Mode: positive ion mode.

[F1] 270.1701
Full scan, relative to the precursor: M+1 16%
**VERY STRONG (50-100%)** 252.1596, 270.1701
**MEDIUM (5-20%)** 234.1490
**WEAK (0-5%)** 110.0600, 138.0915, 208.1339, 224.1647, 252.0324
Ion C14H24NO4+, likely [M+H]+ of C14H23NO4; structure open. (p = 0.86). RT 563 s. Energy setting: 30.
Possible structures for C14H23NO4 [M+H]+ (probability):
- O=C(O)CCCCCCCC(=O)C=CC=NCCO 0.28
- CCCCCCCC(=O)C1=C(O)C(CCO)NC1=O 0.05
- none of these 0.67
Assigned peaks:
- 270.1701 C14H24NO4+ precursor
- 252.1596 C14H22NO3+ loss of H2O
- 234.1490 C14H20NO2+ loss of 2 H2O
- 224.1647 C13H22NO2+ loss of CH2O2
- 208.1339 C12H18NO2+ loss of C2H6O2
- 138.0915 C8H12NO+
- 110.0600 C6H8NO+

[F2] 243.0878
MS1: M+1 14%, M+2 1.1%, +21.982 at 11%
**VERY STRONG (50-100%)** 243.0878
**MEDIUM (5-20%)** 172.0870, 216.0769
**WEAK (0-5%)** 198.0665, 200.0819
C12H10N4O2, seen as [M+H]+; assigned to lumichrome, Cc1cc2nc3[nH]c(=O)[nH]c(=O)c3nc2cc1C. Likely class: Pteridines and derivatives. (p = 0.95). RT 582 s. Energy setting: 30.
Possible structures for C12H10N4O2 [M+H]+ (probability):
- lumichrome, Cc1cc2nc3[nH]c(=O)[nH]c(=O)c3nc2cc1C 0.95
- none of these 0.05
Assigned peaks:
- 243.0878 C12H11N4O2+ precursor
- 216.0769 C11H10N3O2+ loss of HCN
- 200.0819 C11H10N3O+ loss of HNCO
- 198.0665 C11H8N3O+ loss of CH3NO
- 172.0870 C10H10N3+ loss of C2HNO2

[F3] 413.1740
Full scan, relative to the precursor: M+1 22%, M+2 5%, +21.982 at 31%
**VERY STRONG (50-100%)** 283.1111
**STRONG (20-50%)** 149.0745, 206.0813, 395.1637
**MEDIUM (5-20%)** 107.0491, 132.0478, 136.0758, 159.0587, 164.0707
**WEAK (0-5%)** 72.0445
Ion C19H29N2O6S+, likely [M+H]+ of C19H28N2O6S; structure open. Likely class: Carboxylic acids and derivatives. (p = 0.99). RT 583 s. Energy setting: 30.
Possible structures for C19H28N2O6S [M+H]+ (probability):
- CC(C)(CO)C(O)C(=O)NCCC(=O)NCCSC(=O)Cc1ccc(O)cc1 (in silico) 0.18
- none of these 0.82
Assigned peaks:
- 395.1637 C19H27N2O5S+ loss of H2O
- 283.1111 C13H19N2O3S+
- 206.0813 C11H12NO3+
- 164.0707 C9H10NO2+
- 159.0587 C6H11N2OS+
- 149.0745 C5H13N2OS+
- 136.0758 C8H10NO+
- 132.0478 C5H10NOS+
- 107.0491 C7H7O+
- 72.0445 C3H6NO+

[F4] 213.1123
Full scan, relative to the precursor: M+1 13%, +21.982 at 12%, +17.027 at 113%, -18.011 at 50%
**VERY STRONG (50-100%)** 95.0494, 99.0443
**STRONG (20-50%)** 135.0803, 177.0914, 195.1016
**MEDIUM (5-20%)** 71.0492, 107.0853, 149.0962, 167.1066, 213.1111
The ion is C11H17O4+. (p = 1.00). RT 561 s. Energy setting: 30.
Assigned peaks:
- 213.1111 C11H17O4+ precursor
- 195.1016 C11H15O3+ loss of H2O
- 177.0914 C11H13O2+ loss of 2 H2O
- 167.1066 C10H15O2+ loss of CH2O2
- 149.0962 C10H13O+ loss of CH2O2 + H2O
- 135.0803 C9H11O+ loss of C2H6O3
- 107.0853 C8H11+
- 99.0443 C5H7O2+
- 95.0494 C6H7O+
- 71.0492 C4H7O+

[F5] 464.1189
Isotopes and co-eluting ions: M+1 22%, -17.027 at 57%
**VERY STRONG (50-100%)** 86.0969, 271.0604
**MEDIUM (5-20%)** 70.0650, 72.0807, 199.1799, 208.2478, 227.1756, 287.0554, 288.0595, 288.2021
The ion is C21H22NO11+. (p = 0.94). RT 580 s. Energy setting: 30.
Assigned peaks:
- 287.0554 C15H11O6+
- 271.0604 C15H11O5+

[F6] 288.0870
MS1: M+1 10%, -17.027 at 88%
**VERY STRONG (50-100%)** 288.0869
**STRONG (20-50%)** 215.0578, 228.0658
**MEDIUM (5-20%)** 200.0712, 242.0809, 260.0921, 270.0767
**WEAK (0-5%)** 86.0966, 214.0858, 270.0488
The ion is C15H14NO5+. (p = 0.92). RT 567 s. Energy setting: 30.
Assigned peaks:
- 288.0869 C15H14NO5+ precursor
- 270.0767 C15H12NO4+ loss of H2O
- 260.0921 C14H14NO4+ loss of CO
- 242.0809 C14H12NO3+ loss of CH2O2
- 228.0658 C13H10NO3+ loss of C2H4O2
- 215.0578 C12H9NO3+•
- 214.0858 C13H12NO2+ loss of C2H2O3
- 200.0712 C12H10NO2+ loss of C3H4O3

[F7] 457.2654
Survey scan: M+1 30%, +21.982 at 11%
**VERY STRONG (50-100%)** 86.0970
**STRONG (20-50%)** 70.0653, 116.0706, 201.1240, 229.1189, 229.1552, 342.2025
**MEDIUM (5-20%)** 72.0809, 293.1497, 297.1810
Ion C21H37N4O7+, likely [M+H]+ of C21H36N4O7; structure open. (p = 0.98). RT 562 s. Energy setting: 30.
Assigned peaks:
- 342.2025 C16H28N3O5+
- 297.1810 C15H25N2O4+
- 293.1497 C15H21N2O4+
- 229.1552 C11H21N2O3+
- 229.1189 C10H17N2O4+
- 201.1240 C9H17N2O3+
- 116.0706 C5H10NO2+
- 86.0970 C5H12N+
- 72.0809 C4H10N+
- 70.0653 C4H8N+

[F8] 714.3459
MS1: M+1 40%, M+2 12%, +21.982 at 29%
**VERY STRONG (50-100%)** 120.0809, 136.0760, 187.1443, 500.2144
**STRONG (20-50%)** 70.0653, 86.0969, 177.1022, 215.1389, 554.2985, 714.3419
Ion C34H48N7O10+, likely [M+H]+ of C34H47N7O10; structure open. Likely class: Polypeptides. (p = 0.95). RT 560 s. Energy setting: 30.
Possible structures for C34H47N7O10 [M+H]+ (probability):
- CC(C)CC(NC(=O)C(N)C(C)O)C(=O)NC(Cc1ccc(O)cc1)C(=O)NCC(=O)NC(Cc1ccccc1)C(=O)NC(CC(N)=O)C(=O)O (in silico) 0.17
- none of these 0.83
Assigned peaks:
- 714.3419 C34H48N7O10+ precursor
- 554.2985 C29H40N5O6+
- 500.2144 C24H30N5O7+
- 215.1389 C10H19N2O3+
- 187.1443 C9H19N2O2+
- 177.1022 C10H13N2O+
- 136.0760 C8H10NO+
- 120.0809 C8H10N+
- 86.0969 C5H12N+
- 70.0653 C4H8N+

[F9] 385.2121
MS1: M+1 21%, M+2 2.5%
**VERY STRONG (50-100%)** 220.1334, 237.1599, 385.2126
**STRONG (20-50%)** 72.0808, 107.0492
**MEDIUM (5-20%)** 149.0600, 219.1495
The ion is C22H29N2O4+. (p = 0.98). RT 569 s. Energy setting: 30.
Assigned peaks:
- 385.2126 C22H29N2O4+ precursor
- 237.1599 C13H21N2O2+
- 220.1334 C13H18NO2+
- 219.1495 C13H19N2O+
- 149.0600 C9H9O2+
- 107.0492 C7H7O+
- 72.0808 C4H10N+

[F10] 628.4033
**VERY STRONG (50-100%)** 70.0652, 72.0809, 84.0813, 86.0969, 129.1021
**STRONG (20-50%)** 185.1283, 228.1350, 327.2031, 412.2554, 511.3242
Ion C29H54N7O8+, likely [M+H]+ of C29H53N7O8; structure open. Likely class: Carboxylic acids and derivatives. (p = 0.94). RT 563 s. Energy setting: 30.
Assigned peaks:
- 511.3242 C24H43N6O6+
- 412.2554 C19H34N5O5+
- 327.2031 C15H27N4O4+
- 228.1350 C10H18N3O3+
- 185.1283 C9H17N2O2+
- 129.1021 C6H13N2O+
- 86.0969 C5H12N+
- 84.0813 C5H10N+
- 72.0809 C4H10N+
- 70.0652 C4H8N+

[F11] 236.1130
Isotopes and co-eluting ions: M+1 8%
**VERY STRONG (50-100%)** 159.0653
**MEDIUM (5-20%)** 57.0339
The ion is C9H18NO6+. (p = 1.00). RT 560 s. Energy setting: 30.
Assigned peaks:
- 159.0653 C7H11O4+ loss of C2H7NO2
- 57.0339 C3H5O+

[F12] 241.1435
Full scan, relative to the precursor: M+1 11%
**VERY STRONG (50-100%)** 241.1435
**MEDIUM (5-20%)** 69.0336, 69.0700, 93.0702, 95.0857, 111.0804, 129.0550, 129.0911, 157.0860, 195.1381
Ion C13H21O4+, likely [M+H]+ of C13H20O4; structure open. (p = 0.90). RT 577 s. Energy setting: 30.
Assigned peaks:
- 241.1435 C13H21O4+ precursor
- 195.1381 C12H19O2+ loss of CH2O2
- 157.0860 C8H13O3+ loss of C5H8O
- 129.0911 C7H13O2+
- 129.0550 C6H9O3+
- 111.0804 C7H11O+
- 95.0857 C7H11+
- 93.0702 C7H9+
- 69.0700 C5H9+
- 69.0336 C4H5O+

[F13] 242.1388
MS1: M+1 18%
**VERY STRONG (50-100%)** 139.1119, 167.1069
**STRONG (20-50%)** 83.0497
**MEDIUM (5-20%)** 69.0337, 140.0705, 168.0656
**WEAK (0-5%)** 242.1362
The ion is C12H20NO4+. Likely class: Carboxylic acids and derivatives. (p = 1.00). RT 568 s. Energy setting: 30.
Assigned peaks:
- 242.1362 C12H20NO4+ precursor
- 168.0656 C8H10NO3+ loss of C4H10O
- 167.1069 C10H15O2+ loss of C2H5NO2
- 140.0705 C7H10NO2+
- 139.1119 C9H15O+
- 83.0497 C5H7O+
- 69.0337 C4H5O+

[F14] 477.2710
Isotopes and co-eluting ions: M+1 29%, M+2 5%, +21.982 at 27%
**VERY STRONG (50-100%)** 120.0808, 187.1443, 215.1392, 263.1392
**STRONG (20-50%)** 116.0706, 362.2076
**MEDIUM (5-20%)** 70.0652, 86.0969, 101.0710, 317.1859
Ion C24H37N4O6+, likely [M+H]+ of C24H36N4O6; structure open. Likely class: Polypeptides. (p = 0.99). RT 573 s. Energy setting: 30.
Possible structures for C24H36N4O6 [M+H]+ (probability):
- CCC(C)C(NC(=O)C(N)C(C)O)C(=O)NC(Cc1ccccc1)C(=O)N1CCCC1C(=O)O (in silico) 0.19
- CC(C)CC(NC(=O)C(N)C(C)O)C(=O)NC(Cc1ccccc1)C(=O)N1CCCC1C(=O)O (in silico) 0.03
- none of these 0.78
Assigned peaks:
- 362.2076 C19H28N3O4+
- 317.1859 C18H25N2O3+
- 263.1392 C14H19N2O3+
- 215.1392 C10H19N2O3+
- 187.1443 C9H19N2O2+
- 120.0808 C8H10N+
- 116.0706 C5H10NO2+
- 101.0710 C4H9N2O+
- 86.0969 C5H12N+
- 70.0652 C4H8N+

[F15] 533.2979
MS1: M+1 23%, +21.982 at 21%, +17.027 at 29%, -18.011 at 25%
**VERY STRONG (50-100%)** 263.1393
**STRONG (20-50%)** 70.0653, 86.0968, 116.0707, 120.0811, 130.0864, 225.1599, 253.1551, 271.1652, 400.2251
Ion C27H41N4O7+, likely [M+H]+ of C27H40N4O7; structure open. (p = 0.95). RT 564 s. Energy setting: 30.
Assigned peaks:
- 271.1652 C13H23N2O4+
- 263.1393 C14H19N2O3+
- 253.1551 C13H21N2O3+
- 225.1599 C12H21N2O2+
- 130.0864 C6H12NO2+
- 120.0811 C8H10N+
- 116.0707 C5H10NO2+
- 86.0968 C5H12N+
- 70.0653 C4H8N+

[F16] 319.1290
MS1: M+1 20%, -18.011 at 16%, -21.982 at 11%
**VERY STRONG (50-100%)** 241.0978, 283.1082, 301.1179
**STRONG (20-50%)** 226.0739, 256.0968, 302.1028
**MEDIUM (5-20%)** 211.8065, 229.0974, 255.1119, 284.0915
Ion C16H19N2O5+, likely [M+H]+ of C16H18N2O5; structure open. (p = 0.96). RT 568 s. Energy setting: 30.
Possible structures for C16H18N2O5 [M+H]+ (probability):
- C=CC1=C(C)C(=O)NC1(O)C=C1NC(=O)C(CCC(=O)O)=C1C 0.19
- C=CC1=C(C)C(=O)NC1=CC1(O)NC(=O)C(CCC(=O)O)=C1C 0.08
- C=CC1=C(C)C(O)(C=C2NC(=O)C(CCC(=O)O)=C2C)NC1=O 0.06
- none of these 0.67
Assigned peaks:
- 302.1028 C16H16NO5+ loss of NH3
- 301.1179 C16H17N2O4+ loss of H2O
- 284.0915 C16H14NO4+ loss of H2O + NH3
- 283.1082 C16H15N2O3+ loss of 2 H2O
- 256.0968 C15H14NO3+ loss of CH5NO2
- 241.0978 C14H13N2O2+ loss of C2H6O3
- 229.0974 C13H13N2O2+ loss of C3H6O3
- 226.0739 C13H10N2O2+•

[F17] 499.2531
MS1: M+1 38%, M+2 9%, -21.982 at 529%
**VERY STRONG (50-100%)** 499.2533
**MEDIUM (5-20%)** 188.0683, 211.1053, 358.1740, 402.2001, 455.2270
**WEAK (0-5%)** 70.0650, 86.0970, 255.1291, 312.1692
Ion C24H36N4NaO6+, likely [M+Na]+ of C24H36N4O6; structure open. (p = 0.93). RT 570 s. Energy setting: 30.
Possible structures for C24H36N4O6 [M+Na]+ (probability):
- CCC(C)C(N)C(=O)NC(C(=O)NC(Cc1ccccc1)C(=O)N1CCCC1C(=O)O)C(C)O (in silico) 0.10
- CCC(C)C(NC(=O)C(N)C(C)O)C(=O)NC(Cc1ccccc1)C(=O)N1CCCC1C(=O)O (in silico) 0.04
- none of these 0.86
Assigned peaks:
- 499.2533 C24H36N4NaO6+ precursor
- 455.2270 C22H32N4NaO5+ loss of C2H4O
- 402.2001 C19H29N3NaO5+ loss of C5H7NO
- 358.1740 C17H25N3NaO4+
- 312.1692 C16H23N3NaO2+
- 211.1053 C8H16N2NaO3+
- 188.0683 C9H11NNaO2+
- 86.0970 C5H12N+
- 70.0650 C4H8N+

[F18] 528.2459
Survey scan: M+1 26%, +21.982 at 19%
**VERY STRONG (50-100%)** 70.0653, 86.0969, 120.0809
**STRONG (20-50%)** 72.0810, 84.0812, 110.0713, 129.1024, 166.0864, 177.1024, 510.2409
Ion C26H34N5O7+, likely [M+H]+ of C26H33N5O7; structure open. Likely class: Polypeptides. (p = 0.93). RT 567 s. Energy setting: 30.
Possible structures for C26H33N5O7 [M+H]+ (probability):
- CC(O)C(NC(=O)CNC(=O)C(Cc1ccccc1)NC(=O)CN)C(=O)NC(Cc1ccccc1)C(=O)O (in silico) 0.17
- none of these 0.83
Assigned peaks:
- 177.1024 C10H13N2O+
- 166.0864 C9H12NO2+
- 129.1024 C6H13N2O+
- 120.0809 C8H10N+
- 110.0713 C5H8N3+
- 86.0969 C5H12N+
- 84.0812 C5H10N+
- 72.0810 C4H10N+
- 70.0653 C4H8N+

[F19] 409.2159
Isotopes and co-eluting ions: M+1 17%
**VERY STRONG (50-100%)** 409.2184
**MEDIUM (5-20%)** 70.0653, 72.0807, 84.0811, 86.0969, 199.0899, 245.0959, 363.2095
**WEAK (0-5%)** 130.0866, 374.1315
Ion C21H33N2O4S+; neutral C21H32N2O4S, RDBE 7; structure open. RT 570 s. Energy setting: 30.
Assigned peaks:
- 409.2184 C21H33N2O4S+ precursor
- 363.2095 C20H31N2O2S+ loss of CH2O2
- 245.0959 C10H17N2O3S+
- 199.0899 C9H15N2OS+
- 130.0866 C6H12NO2+
- 86.0969 C5H12N+
- 84.0811 C5H10N+
- 72.0807 C4H10N+
- 70.0653 C4H8N+

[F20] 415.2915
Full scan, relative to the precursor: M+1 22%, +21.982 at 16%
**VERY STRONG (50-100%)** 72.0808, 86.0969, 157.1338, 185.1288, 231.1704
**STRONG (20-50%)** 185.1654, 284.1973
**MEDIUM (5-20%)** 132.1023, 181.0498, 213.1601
Ion C20H39N4O5+, likely [M+H]+ of C20H38N4O5; structure open. Likely class: Polypeptides. (p = 0.99). RT 561 s. Energy setting: 30.
Possible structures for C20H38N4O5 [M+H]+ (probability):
- CCC(C)C(NC(=O)C(NC(=O)C(NC(=O)C(C)N)C(C)CC)C(C)C)C(=O)O (in silico) 0.07
- CCC(C)C(NC(=O)C(C)N)C(=O)NC(C(=O)NC(CC(C)C)C(=O)O)C(C)C (in silico) 0.03
- none of these 0.90
Assigned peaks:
- 284.1973 C14H26N3O3+
- 231.1704 C11H23N2O3+
- 213.1601 C11H21N2O2+
- 185.1654 C10H21N2O+
- 185.1288 C9H17N2O2+
- 181.0498 C9H9O4+
- 157.1338 C8H17N2O+
- 132.1023 C6H14NO2+
- 86.0969 C5H12N+
- 72.0808 C4H10N+

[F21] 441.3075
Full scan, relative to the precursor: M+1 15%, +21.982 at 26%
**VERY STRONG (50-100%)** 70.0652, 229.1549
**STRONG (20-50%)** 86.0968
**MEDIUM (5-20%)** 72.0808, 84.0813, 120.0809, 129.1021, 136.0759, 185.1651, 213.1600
Ion C22H41N4O5+, likely [M+H]+ of C22H40N4O5; structure open. Likely class: Polypeptides. (p = 0.95). RT 566 s. Energy setting: 30.
Assigned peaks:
- 229.1549 C11H21N2O3+
- 213.1600 C11H21N2O2+
- 185.1651 C10H21N2O+
- 136.0759 C8H10NO+
- 129.1021 C6H13N2O+
- 120.0809 C8H10N+
- 86.0968 C5H12N+
- 84.0813 C5H10N+
- 72.0808 C4H10N+
- 70.0652 C4H8N+

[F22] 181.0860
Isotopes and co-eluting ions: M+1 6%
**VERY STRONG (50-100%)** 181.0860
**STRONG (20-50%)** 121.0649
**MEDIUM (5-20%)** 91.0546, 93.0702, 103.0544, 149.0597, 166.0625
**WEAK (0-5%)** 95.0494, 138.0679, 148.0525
The ion is C10H13O3+. (p = 1.00). RT 578 s. Energy setting: 30.
Assigned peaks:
- 181.0860 C10H13O3+ precursor
- 166.0625 C9H10O3+•
- 149.0597 C9H9O2+ loss of CH4O
- 121.0649 C8H9O+ loss of C2H4O2
- 103.0544 C8H7+ loss of C2H6O3
- 95.0494 C6H7O+ loss of C4H6O2
- 93.0702 C7H9+ loss of C3H4O3
- 91.0546 C7H7+ loss of C3H6O3

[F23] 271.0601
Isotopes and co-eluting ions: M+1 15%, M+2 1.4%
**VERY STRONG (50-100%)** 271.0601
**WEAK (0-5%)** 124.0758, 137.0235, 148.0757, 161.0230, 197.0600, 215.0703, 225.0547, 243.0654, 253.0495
The ion is C15H11O5+. Likely class: Isoflavonoids. (p = 1.00). RT 579 s. Energy setting: 30.
Assigned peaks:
- 271.0601 C15H11O5+ precursor
- 253.0495 C15H9O4+ loss of H2O
- 243.0654 C14H11O4+ loss of CO
- 225.0547 C14H9O3+ loss of CH2O2
- 215.0703 C13H11O3+ loss of C2O2
- 197.0600 C13H9O2+ loss of C2H2O3
- 161.0230 C9H5O3+
- 137.0235 C7H5O3+

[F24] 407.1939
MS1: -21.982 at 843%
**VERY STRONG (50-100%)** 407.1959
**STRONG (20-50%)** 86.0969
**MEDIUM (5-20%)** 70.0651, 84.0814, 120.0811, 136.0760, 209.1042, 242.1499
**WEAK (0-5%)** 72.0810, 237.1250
Ion C22H28N2NaO4+, likely [M+Na]+ of C22H28N2O4; structure open. Another ion of the same compound would help confirm this. (p = 0.91). RT 570 s. Energy setting: 30.
Assigned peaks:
- 407.1959 C22H28N2NaO4+ precursor
- 237.1250 C15H18NaO+
- 209.1042 C12H14N2Na+
- 136.0760 C8H10NO+
- 120.0811 C8H10N+
- 86.0969 C5H12N+
- 84.0814 C5H10N+
- 72.0810 C4H10N+
- 70.0651 C4H8N+

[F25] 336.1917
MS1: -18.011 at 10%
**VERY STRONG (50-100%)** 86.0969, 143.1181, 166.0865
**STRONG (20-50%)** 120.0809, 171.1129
Ion C17H26N3O4+, likely [M+H]+ of C17H25N3O4; structure open. (p = 1.00). RT 564 s. Energy setting: 30.
Possible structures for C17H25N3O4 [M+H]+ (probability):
- Gly-Leu-Phe, CC(C)CC(NC(=O)CN)C(=O)NC(Cc1ccccc1)C(=O)O 0.20
- Leu-Gly-Phe, CC(C)CC(N)C(=O)NCC(=O)NC(Cc1ccccc1)C(=O)O 0.05
- Val-Ala-Phe, CC(NC(=O)C(N)C(C)C)C(=O)NC(Cc1ccccc1)C(=O)O 0.04
- none of these 0.71
Assigned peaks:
- 171.1129 C8H15N2O2+
- 166.0865 C9H12NO2+
- 143.1181 C7H15N2O+
- 120.0809 C8H10N+
- 86.0969 C5H12N+

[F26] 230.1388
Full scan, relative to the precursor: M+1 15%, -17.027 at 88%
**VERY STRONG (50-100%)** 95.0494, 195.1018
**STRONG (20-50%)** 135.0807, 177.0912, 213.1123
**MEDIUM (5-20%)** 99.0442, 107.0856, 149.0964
The ion is C11H20NO4+. (p = 1.00). RT 561 s. Energy setting: 30.
Assigned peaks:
- 213.1123 C11H17O4+ loss of NH3
- 195.1018 C11H15O3+ loss of H2O + NH3
- 177.0912 C11H13O2+ loss of 2 H2O + NH3
- 149.0964 C10H13O+ loss of CH7NO3
- 135.0807 C9H11O+ loss of C2H9NO3
- 107.0856 C8H11+
- 99.0442 C5H7O2+
- 95.0494 C6H7O+

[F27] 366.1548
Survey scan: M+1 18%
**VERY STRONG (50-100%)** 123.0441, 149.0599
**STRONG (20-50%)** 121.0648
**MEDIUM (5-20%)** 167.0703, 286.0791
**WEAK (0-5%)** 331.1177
Ion C18H24NO7+, likely [M+NH4]+ of C18H20O7; structure open. (p = 0.92). RT 573 s. Energy setting: 30.
Assigned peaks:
- 331.1177 C18H19O6+ loss of H2O + NH3
- 167.0703 C9H11O3+
- 149.0599 C9H9O2+
- 123.0441 C7H7O2+
- 121.0648 C8H9O+

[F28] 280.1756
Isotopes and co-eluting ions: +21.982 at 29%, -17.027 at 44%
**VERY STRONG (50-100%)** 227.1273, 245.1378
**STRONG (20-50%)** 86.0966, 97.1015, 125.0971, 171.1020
The ion is C12H26NO6+. Likely class: Hydroxy acids and derivatives. (p = 1.00). RT 575 s. Energy setting: 30.
Assigned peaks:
- 245.1378 C12H21O5+ loss of H2O + NH3
- 227.1273 C12H19O4+ loss of 2 H2O + NH3
- 171.1020 C9H15O3+
- 125.0971 C8H13O+
- 97.1015 C7H13+

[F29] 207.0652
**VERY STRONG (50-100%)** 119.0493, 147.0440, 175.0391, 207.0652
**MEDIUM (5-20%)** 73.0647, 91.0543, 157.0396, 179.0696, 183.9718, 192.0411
The ion is C11H11O4+. Likely class: Cinnamic acids and derivatives. (p = 1.00). RT 578 s. Energy setting: 30.
Assigned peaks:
- 207.0652 C11H11O4+ precursor
- 179.0696 C10H11O3+ loss of CO
- 175.0391 C10H7O3+ loss of CH4O
- 147.0440 C9H7O2+ loss of C2H4O2
- 119.0493 C8H7O+ loss of C3H4O3
- 91.0543 C7H7+

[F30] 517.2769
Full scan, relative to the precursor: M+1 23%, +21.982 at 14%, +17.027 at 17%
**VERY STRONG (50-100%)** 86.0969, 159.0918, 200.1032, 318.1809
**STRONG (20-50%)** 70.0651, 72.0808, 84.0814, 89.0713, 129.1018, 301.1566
Ion C25H37N6O6+, likely [M+H]+ of C25H36N6O6; structure open. Likely class: Polypeptides. (p = 0.96). RT 581 s. Energy setting: 30.
Possible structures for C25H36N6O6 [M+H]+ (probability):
- CC(C)CC(NC(=O)C(Cc1c[nH]c2ccccc12)NC(=O)C(CCC(N)=O)NC(=O)C(C)N)C(=O)O (in silico) 0.07
- CCC(C)C(NC(=O)C(Cc1c[nH]c2ccccc12)NC(=O)C(CCC(N)=O)NC(=O)C(C)N)C(=O)O (in silico) 0.04
- none of these 0.89
Assigned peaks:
- 318.1809 C17H24N3O3+
- 200.1032 C8H14N3O3+
- 159.0918 C10H11N2+
- 129.1018 C6H13N2O+
- 89.0713 C3H9N2O+
- 86.0969 C5H12N+
- 84.0814 C5H10N+
- 72.0808 C4H10N+
- 70.0651 C4H8N+

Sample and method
Acquired on: Thermo Q Exactive Orbitrap
Run type: pooled QC
This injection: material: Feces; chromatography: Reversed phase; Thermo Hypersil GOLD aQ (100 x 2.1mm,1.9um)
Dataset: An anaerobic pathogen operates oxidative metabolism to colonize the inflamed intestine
